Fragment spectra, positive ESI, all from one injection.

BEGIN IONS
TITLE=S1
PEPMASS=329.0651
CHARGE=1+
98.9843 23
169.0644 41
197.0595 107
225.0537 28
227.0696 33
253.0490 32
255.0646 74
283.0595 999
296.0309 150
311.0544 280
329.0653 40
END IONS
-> Fragments: 311.0544 C17H11O6+, 283.0595 C16H11O5+, 197.0595 C13H9O2+. Likely formula C17H12O7 ([M+H]+, ion C17H13O7+). (p = 0.96). Energy setting: 25.

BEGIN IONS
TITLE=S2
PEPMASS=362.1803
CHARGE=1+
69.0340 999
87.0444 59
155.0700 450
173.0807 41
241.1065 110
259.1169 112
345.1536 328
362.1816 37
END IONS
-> Main product ions: 345.1536 C16H25O8+, 259.1169 C12H19O6+, 241.1065 C12H17O5+, 155.0700 C8H11O3+, 87.0444 C4H7O2+, 69.0340 C4H5O+. Likely formula C16H24O8 ([M+NH4]+, ion C16H28NO8+). (p = 0.98). Energy setting: 25.
Ranked candidates for C16H24O8 [M+NH4]+: 48% CC1CC(=O)OC(C)CC(=O)OC(C)CC(=O)OC(C)CC(=O)O1; 3% CC=CC(=O)OC(C)CC(=O)OC(C)CC(=O)OC(C)CC(=O)O (in silico); 49% not listed

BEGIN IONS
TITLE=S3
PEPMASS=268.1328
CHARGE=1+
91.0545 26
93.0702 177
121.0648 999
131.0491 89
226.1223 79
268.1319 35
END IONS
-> Assigned ions: 121.0648 C8H9O+, 93.0702 C7H9+. Composition C17H18NO2+; not identified further. (p = 1.00). Energy setting: 25.

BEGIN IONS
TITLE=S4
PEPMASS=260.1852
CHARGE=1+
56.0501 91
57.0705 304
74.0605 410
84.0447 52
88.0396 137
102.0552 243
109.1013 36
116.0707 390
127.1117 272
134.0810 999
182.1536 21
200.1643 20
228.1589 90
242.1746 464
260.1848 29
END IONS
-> Peaks explained: 242.1746 C13H24NO3+, 134.0810 C5H12NO3+, 116.0707 C5H10NO2+, 74.0605 C3H8NO+. Composition C13H26NO4+; not identified further. Likely class: Carboxylic acids and derivatives. (p = 1.00). Energy setting: 25.

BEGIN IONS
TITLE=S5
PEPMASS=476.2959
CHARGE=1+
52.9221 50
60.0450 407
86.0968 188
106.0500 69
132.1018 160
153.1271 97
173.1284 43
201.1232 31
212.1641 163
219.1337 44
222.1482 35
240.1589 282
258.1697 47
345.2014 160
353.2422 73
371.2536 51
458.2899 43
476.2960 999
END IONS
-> Fragment formulas: 240.1589 C13H22NO3+, 212.1641 C12H22NO2+, 86.0968 C5H12N+, 60.0450 C2H6NO+. Likely formula C22H41N3O8 ([M+H]+, ion C22H42N3O8+). Likely class: Polypeptides. (p = 1.00). Energy setting: 25.

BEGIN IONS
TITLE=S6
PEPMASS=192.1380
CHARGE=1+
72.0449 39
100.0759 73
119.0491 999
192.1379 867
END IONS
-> Assigned ions: 119.0491 C8H7O+, 100.0759 C5H10NO+. Composition C12H18NO+; not identified further. (p = 1.00). Energy setting: 25.

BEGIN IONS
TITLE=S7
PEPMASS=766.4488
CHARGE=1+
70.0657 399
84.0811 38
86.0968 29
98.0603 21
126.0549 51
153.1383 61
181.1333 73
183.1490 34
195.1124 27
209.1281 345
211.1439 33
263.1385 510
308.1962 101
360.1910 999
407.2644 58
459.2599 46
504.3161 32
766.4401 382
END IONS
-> Assigned ions: 360.1910 C19H26N3O4+, 263.1385 C14H19N2O3+. Likely formula C40H59N7O8 ([M+H]+, ion C40H60N7O8+). (p = 0.96). Energy setting: 25.

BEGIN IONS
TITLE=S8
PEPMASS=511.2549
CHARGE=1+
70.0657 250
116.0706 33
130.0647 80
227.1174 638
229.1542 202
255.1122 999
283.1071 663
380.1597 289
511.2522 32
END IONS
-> Assigned ions: 283.1071 C16H15N2O3+, 255.1122 C15H15N2O2+. Likely formula C27H34N4O6 ([M+H]+, ion C27H35N4O6+). (p = 0.96). Energy setting: 25.

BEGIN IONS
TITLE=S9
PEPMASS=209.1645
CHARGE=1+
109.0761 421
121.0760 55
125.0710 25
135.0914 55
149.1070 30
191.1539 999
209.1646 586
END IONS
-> Peaks explained: 191.1539 C12H19N2+, 135.0914 C8H11N2+, 121.0760 C7H9N2+, 109.0761 C6H9N2+. Likely formula C12H20N2O ([M+H]+, ion C12H21N2O+). (p = 0.77). Energy setting: 25.

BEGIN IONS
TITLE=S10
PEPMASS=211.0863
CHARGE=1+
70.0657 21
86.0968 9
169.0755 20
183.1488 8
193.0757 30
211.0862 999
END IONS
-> Assigned ions: 193.0757 C13H9N2+, 169.0755 C11H9N2+. Likely formula C13H10N2O ([M+H]+, ion C13H11N2O+). (p = 0.96). Energy setting: 25.
Ranked candidates for C13H10N2O [M+H]+: 27% 1-acetyl beta carboline, CC(=O)c1nccc2c1[nH]c1ccccc12; 73% not listed

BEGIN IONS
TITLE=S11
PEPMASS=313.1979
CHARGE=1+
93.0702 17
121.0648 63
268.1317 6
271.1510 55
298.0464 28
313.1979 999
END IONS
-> Likely formula C15H30O5 ([M+Na]+, ion C15H30NaO5+). This ion alone may not settle the call. (p = 0.92). Energy setting: 25.

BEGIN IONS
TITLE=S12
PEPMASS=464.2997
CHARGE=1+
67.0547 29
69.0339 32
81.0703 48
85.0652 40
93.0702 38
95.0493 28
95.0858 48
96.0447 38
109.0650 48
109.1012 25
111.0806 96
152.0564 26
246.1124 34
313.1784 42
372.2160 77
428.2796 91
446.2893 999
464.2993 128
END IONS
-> Main product ions: 446.2893 C26H40NO5+, 428.2796 C26H38NO4+, 111.0806 C7H11O+, 81.0703 C6H9+. Composition C26H42NO6+; not identified further. (p = 0.99). Energy setting: 25.

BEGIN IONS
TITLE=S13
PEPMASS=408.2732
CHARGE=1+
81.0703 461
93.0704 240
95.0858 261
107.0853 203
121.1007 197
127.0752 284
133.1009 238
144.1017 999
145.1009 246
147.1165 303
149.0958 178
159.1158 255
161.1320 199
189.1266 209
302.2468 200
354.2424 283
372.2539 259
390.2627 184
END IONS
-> Fragment formulas: 147.1165 C11H15+, 144.1017 C7H14NO2+, 127.0752 C7H11O2+, 81.0703 C6H9+. Ion formula probably C23H38NO5+. (p = 0.80). Energy setting: 25.

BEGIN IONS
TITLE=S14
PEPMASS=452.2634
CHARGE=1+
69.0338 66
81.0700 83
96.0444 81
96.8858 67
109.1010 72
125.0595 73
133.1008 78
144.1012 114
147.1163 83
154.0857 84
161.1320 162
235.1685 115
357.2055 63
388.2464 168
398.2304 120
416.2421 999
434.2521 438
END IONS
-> Fragments: 416.2421 C24H34NO5+, 161.1320 C12H17+. Composition C24H38NO7+; not identified further. (p = 0.96). Energy setting: 25.

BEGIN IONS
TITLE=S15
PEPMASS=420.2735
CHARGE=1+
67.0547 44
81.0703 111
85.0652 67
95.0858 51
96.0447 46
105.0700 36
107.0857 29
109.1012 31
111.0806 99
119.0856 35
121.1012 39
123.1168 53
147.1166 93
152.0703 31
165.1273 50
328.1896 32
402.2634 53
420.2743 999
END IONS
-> Assigned ions: 402.2634 C24H36NO4+, 147.1166 C11H15+, 123.1168 C9H15+, 111.0806 C7H11O+, 85.0652 C5H9O+, 81.0703 C6H9+. Composition C24H38NO5+; not identified further. (p = 0.96). Energy setting: 25.

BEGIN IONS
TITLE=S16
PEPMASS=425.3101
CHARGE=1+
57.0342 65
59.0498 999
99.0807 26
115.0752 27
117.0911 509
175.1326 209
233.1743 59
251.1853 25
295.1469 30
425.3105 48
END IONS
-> Main product ions: 175.1326 C9H19O3+, 117.0911 C6H13O2+, 59.0498 C3H7O+. C21H44O8, seen as [M+H]+. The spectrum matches PPG (7), CC(O)COC(C)COC(C)COC(C)COC(C)COC(C)COC(C)CO (MSI level 2). Regioisomers cannot be ruled out by MS2. Energy setting: 25.

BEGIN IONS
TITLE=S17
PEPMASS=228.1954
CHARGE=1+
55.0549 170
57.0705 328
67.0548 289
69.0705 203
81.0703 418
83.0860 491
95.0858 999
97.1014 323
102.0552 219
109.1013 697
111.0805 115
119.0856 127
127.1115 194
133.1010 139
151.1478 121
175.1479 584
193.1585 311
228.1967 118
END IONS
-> Fragments: 175.1479 C13H19+, 109.1013 C8H13+, 95.0858 C7H11+. Composition C13H26NO2+; not identified further. (p = 1.00). Energy setting: 25.

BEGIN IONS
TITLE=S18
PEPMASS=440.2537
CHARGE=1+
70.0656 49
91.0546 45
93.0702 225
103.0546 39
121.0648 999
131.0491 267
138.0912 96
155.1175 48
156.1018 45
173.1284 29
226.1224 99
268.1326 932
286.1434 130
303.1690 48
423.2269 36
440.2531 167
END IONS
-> Peaks explained: 268.1326 C17H18NO2+, 131.0491 C9H7O+, 121.0648 C8H9O+, 93.0702 C7H9+. Composition C25H34N3O4+; not identified further. (p = 0.95). Energy setting: 25.

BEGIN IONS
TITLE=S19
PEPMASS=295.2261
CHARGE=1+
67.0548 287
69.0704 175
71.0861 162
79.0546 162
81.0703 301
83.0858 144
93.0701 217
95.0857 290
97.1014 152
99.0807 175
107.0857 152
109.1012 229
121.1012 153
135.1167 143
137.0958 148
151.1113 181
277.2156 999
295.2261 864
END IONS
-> Fragments: 277.2156 C18H29O2+, 95.0857 C7H11+, 81.0703 C6H9+. Composition C18H31O3+; not identified further. (p = 1.00). Energy setting: 25.

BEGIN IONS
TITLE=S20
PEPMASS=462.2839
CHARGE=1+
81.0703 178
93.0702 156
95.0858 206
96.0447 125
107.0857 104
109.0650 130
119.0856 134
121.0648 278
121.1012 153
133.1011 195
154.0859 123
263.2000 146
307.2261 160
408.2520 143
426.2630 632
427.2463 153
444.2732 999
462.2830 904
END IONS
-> Peaks explained: 444.2732 C26H38NO5+, 426.2630 C26H36NO4+, 121.0648 C8H9O+, 95.0858 C7H11+. Composition C26H40NO6+; not identified further. (p = 0.98). Energy setting: 25.
